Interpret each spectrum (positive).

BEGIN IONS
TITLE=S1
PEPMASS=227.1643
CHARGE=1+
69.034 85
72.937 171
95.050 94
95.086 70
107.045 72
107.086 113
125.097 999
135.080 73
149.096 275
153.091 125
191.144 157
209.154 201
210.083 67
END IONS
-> Likely formula C13H22O3 ([M+H]+, ion C13H23O3+). Confidence 0.90.
Peak assignments: m/z 69.034 C4H5O+; m/z 95.050 C6H7O+; m/z 95.086 C7H11+; m/z 107.086 C8H11+; m/z 125.097 C8H13O+; m/z 149.096 C10H13O+ (C3H10O2 lost); m/z 153.091 C9H13O2+ (C4H10O lost); m/z 191.144 C13H19O+ (2 H2O lost); m/z 209.154 C13H21O2+ (H2O lost)

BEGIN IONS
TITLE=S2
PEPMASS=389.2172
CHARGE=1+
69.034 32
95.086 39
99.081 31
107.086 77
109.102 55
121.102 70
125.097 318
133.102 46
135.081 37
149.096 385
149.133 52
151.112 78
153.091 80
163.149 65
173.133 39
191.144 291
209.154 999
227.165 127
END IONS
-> Likely formula C19H32O8 ([M+H]+, ion C19H33O8+). Likely class: Fatty Acyls. Confidence 0.95.
Peak assignments: m/z 107.086 C8H11+; m/z 109.102 C8H13+; m/z 121.102 C9H13+; m/z 125.097 C8H13O+; m/z 133.102 C10H13+; m/z 149.096 C10H13O+; m/z 149.133 C11H17+; m/z 151.112 C10H15O+; m/z 153.091 C9H13O2+; m/z 163.149 C12H19+; m/z 191.144 C13H19O+; m/z 209.154 C13H21O2+; m/z 227.165 C13H23O3+

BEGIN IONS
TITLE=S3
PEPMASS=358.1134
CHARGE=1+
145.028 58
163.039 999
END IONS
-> The ion is C15H20NO9+. Likely class: Cinnamic acids and derivatives. Confidence 0.99.
Peak assignments: m/z 145.028 C9H5O2+; m/z 163.039 C9H7O3+

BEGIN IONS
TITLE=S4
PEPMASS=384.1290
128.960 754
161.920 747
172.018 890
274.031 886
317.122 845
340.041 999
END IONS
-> Unknown.

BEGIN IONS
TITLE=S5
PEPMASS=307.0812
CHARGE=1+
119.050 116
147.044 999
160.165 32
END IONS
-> The ion is C15H15O7+. Likely class: Cinnamic acids and derivatives. Confidence 0.98.
Peak assignments: m/z 119.050 C8H7O+; m/z 147.044 C9H7O2+

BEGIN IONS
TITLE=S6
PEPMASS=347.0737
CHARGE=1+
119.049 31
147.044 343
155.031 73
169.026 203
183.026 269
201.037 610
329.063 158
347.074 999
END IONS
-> Likely formula C15H16O8 ([M+Na]+, ion C15H16NaO8+). Likely class: Cinnamic acids and derivatives. Confidence 0.99.
Peak assignments: m/z 119.049 C8H7O+; m/z 147.044 C9H7O2+; m/z 155.031 C5H8NaO4+; m/z 169.026 C9H6NaO2+; m/z 183.026 C6H8NaO5+; m/z 201.037 C6H10NaO6+; m/z 329.063 C15H14NaO7+ (H2O lost); m/z 347.074 C15H16NaO8+ (precursor)

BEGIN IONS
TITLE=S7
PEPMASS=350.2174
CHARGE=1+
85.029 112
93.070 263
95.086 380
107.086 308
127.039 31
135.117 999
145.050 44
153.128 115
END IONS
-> Likely formula C16H28O7 ([M+NH4]+, ion C16H32NO7+). Likely class: Prenol lipids. Confidence 0.98.
Peak assignments: m/z 85.029 C4H5O2+; m/z 93.070 C7H9+; m/z 95.086 C7H11+; m/z 107.086 C8H11+; m/z 135.117 C10H15+; m/z 145.050 C6H9O4+; m/z 153.128 C10H17O+
Candidates for C16H28O7 [M+NH4]+, with the chance of each: CC(C)C1(OC2OC(CO)C(O)C(O)C2O)CC=C(CO)CC1 (0.05); CC(C)=CCC(O)C(C)=CCOC1OC(CO)C(O)C(O)C1O (0.05); none of these (0.90)

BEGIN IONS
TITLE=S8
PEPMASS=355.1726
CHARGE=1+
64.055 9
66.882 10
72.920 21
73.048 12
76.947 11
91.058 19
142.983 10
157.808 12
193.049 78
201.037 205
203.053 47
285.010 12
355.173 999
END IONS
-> Likely formula C16H28O7 ([M+Na]+, ion C16H28NaO7+). Confidence 0.95.
Peak assignments: m/z 193.049 C10H9O4+; m/z 201.037 C6H10NaO6+; m/z 203.053 C6H12NaO6+; m/z 355.173 C16H28NaO7+ (precursor)
Candidates for C16H28O7 [M+Na]+, with the chance of each: C=CC(C)(CCC=C(C)CO)OC1OC(CO)C(O)C(O)C1O (0.07); C=CC(C)(O)CCC=C(C)COC1OC(CO)C(O)C(O)C1O (0.03); none of these (0.90)

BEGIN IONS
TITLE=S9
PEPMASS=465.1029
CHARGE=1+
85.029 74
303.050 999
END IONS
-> C21H20O12, seen as [M+H]+. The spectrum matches Hyperoside, O=c1c(OC2OC(CO)C(O)C(O)C2O)c(-c2ccc(O)c(O)c2)oc2cc(O)cc(O)c12 (MSI level 2). Could also be Isoquercitroside (O=c1c(OC2OC(C(O)CO)C(O)C2O)c(-c2ccc(O)c(O)c2)oc2cc(O)cc(O)c12). Class: Flavonoids.
Peak assignments: m/z 85.029 C4H5O2+; m/z 303.050 C15H11O7+

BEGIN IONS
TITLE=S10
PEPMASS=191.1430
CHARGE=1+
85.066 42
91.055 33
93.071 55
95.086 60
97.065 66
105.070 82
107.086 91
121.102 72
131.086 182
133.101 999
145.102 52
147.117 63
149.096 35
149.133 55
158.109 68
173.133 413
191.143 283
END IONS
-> The ion is C13H19O+. Confidence 1.00.
Peak assignments: m/z 85.066 C5H9O+; m/z 93.071 C7H9+ (C6H10O lost); m/z 95.086 C7H11+ (C6H8O lost); m/z 97.065 C6H9O+ (C7H10 lost); m/z 105.070 C8H9+ (C5H10O lost); m/z 107.086 C8H11+ (C5H8O lost); m/z 121.102 C9H13+ (C4H6O lost); m/z 131.086 C10H11+ (C3H8O lost); m/z 133.101 C10H13+ (C3H6O lost); m/z 145.102 C11H13+ (C2H6O lost); m/z 147.117 C11H15+ (C2H4O lost); m/z 149.133 C11H17+ (C2H2O lost); m/z 173.133 C13H17+ (H2O lost); m/z 191.143 C13H19O+ (precursor)

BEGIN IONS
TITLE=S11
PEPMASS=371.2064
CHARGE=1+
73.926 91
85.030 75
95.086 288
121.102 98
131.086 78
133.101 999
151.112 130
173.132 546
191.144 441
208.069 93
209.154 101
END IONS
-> The ion is C19H31O7+. Likely class: Prenol lipids. Confidence 1.00.
Peak assignments: m/z 95.086 C7H11+; m/z 121.102 C9H13+; m/z 131.086 C10H11+; m/z 133.101 C10H13+; m/z 151.112 C10H15O+; m/z 173.132 C13H17+; m/z 191.144 C13H19O+; m/z 209.154 C13H21O2+

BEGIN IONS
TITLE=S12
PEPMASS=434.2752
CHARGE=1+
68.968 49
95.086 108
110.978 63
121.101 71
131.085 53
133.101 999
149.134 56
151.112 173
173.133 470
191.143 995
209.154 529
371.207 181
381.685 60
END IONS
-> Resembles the [M+NH4]+ spectrum of a known compound (CC(=O)CCC1=C(C)C(OC2OC(CO)C(O)C(O)C2O)C(O)CC1(C)C, m/z 406.2435); the precursor differs by +C2H4. Formula C21H36O8, [M+NH4]+. The formula is firmer than the structure.
Peak assignments: m/z 95.086 C7H11+; m/z 121.101 C9H13+; m/z 131.085 C10H11+; m/z 133.101 C10H13+; m/z 149.134 C11H17+; m/z 151.112 C10H15O+; m/z 173.133 C13H17+; m/z 191.143 C13H19O+; m/z 209.154 C13H21O2+; m/z 371.207 C19H31O7+ (C2H9NO lost)

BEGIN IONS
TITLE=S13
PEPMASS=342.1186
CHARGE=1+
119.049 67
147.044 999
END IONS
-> The ion is C15H20NO8+. Likely class: Cinnamic acids and derivatives. Confidence 0.99.
Peak assignments: m/z 119.049 C8H7O+; m/z 147.044 C9H7O2+

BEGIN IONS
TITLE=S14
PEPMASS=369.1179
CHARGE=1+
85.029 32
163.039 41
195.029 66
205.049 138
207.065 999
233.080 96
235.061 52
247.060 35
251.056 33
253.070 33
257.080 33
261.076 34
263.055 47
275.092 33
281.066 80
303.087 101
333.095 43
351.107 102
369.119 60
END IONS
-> The ion is C17H21O9+. Confidence 0.96.
Peak assignments: m/z 163.039 C9H7O3+; m/z 195.029 C9H7O5+; m/z 205.049 C11H9O4+; m/z 207.065 C11H11O4+; m/z 233.080 C13H13O4+; m/z 235.061 C12H11O5+; m/z 263.055 C13H11O6+; m/z 281.066 C13H13O7+ (C4H8O2 lost); m/z 303.087 C16H15O6+ (CH6O3 lost); m/z 351.107 C17H19O8+ (H2O lost); m/z 369.119 C17H21O9+ (precursor)

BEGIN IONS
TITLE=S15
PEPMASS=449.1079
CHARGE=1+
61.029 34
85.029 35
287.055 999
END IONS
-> The ion is C21H21O11+. Confidence 1.00.
Peak assignments: m/z 287.055 C15H11O6+

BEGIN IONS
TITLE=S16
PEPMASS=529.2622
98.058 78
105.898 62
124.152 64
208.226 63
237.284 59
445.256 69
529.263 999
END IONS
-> Unknown.

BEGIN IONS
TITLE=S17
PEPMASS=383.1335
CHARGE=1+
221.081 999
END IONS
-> The ion is C18H23O9+. This ion alone may not settle the call. Confidence 0.94.
Peak assignments: m/z 221.081 C12H13O4+

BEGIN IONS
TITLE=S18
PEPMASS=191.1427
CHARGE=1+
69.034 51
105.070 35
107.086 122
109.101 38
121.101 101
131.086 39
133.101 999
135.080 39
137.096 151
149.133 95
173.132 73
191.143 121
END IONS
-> The ion is C13H19O+. Confidence 1.00.
Peak assignments: m/z 69.034 C4H5O+; m/z 107.086 C8H11+ (C5H8O lost); m/z 121.101 C9H13+ (C4H6O lost); m/z 133.101 C10H13+ (C3H6O lost); m/z 137.096 C9H13O+ (C4H6 lost); m/z 149.133 C11H17+ (C2H2O lost); m/z 173.132 C13H17+ (H2O lost); m/z 191.143 C13H19O+ (precursor)

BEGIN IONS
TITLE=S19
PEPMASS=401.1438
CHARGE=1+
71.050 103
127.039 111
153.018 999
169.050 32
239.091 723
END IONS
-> Likely formula C18H24O10 ([M+H]+, ion C18H25O10+). Confidence 0.98.
Peak assignments: m/z 71.050 C4H7O+; m/z 127.039 C6H7O3+; m/z 153.018 C7H5O4+; m/z 239.091 C12H15O5+

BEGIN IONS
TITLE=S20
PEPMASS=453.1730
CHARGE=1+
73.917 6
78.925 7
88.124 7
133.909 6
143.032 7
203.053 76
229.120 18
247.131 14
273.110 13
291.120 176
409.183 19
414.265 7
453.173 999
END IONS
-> Likely formula C20H30O10 ([M+Na]+, ion C20H30NaO10+). Confidence 0.98.
Peak assignments: m/z 143.032 C4H8NaO4+; m/z 203.053 C6H12NaO6+; m/z 229.120 C13H18NaO2+; m/z 247.131 C13H20NaO3+; m/z 273.110 C14H18NaO4+; m/z 291.120 C14H20NaO5+; m/z 453.173 C20H30NaO10+ (precursor)

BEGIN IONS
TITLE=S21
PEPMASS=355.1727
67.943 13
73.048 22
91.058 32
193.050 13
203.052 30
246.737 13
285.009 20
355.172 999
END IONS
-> No confident match or formula.

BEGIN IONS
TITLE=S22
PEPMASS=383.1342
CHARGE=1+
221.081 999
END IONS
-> The ion is C18H23O9+. Likely class: Cinnamic acids and derivatives. Confidence 1.00.
Peak assignments: m/z 221.081 C12H13O4+

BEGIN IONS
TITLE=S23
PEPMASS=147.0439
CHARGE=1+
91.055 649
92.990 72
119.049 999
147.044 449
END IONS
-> The ion is C9H7O2+. Confidence 1.00.
Peak assignments: m/z 91.055 C7H7+ (C2O2 lost); m/z 119.049 C8H7O+ (CO lost); m/z 147.044 C9H7O2+ (precursor)

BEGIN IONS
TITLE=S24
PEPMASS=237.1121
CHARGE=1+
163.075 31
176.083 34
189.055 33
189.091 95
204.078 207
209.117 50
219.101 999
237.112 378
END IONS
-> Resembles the [M+H]+ spectrum of 1-acetyl-2,4-dimethoxybenzene (COc1ccc(C(C)=O)c(OC)c1, m/z 181.0859); the precursor differs by +C3H4O. Formula C13H16O4, [M+H]+. Treat the relationship as a lead only.
Peak assignments: m/z 163.075 C10H11O2+ (C3H6O2 lost); m/z 204.078 C12H12O3+•; m/z 219.101 C13H15O3+ (H2O lost); m/z 237.112 C13H17O4+ (precursor)

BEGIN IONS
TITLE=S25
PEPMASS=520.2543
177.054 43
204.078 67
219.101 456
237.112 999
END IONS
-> Unknown.
